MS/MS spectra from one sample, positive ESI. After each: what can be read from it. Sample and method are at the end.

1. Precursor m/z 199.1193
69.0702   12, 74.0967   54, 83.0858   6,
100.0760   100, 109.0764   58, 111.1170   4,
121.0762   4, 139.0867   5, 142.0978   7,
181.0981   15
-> Likely formula C8H14N4O2 ([M+H]+, ion C8H15N4O2+). RT 7.2 min.
Assigned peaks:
142.0978 C6H12N3O+
139.0867 C7H11N2O+
121.0762 C7H9N2+
109.0764 C6H9N2+
100.0760 C5H10NO+
83.0858 C6H11+
74.0967 C4H12N+
69.0702 C5H9+

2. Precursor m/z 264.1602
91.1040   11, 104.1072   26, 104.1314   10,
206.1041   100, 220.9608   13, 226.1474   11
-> Unknown. RT 7.1 min.

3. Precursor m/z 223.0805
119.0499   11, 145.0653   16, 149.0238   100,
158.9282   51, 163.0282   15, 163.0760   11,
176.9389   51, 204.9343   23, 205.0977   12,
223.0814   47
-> No confident match or formula. RT 5.2 min.

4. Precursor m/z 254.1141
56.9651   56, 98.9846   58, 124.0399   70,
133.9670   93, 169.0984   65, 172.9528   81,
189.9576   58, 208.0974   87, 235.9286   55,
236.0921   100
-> No annotation. RT 3.3 min.

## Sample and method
Instrument: Q Exactive
Preparation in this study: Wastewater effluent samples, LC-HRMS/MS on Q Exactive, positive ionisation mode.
Method: positive mode LC-MS/MS Q Exactive
Material: wastewater effluent
Dataset: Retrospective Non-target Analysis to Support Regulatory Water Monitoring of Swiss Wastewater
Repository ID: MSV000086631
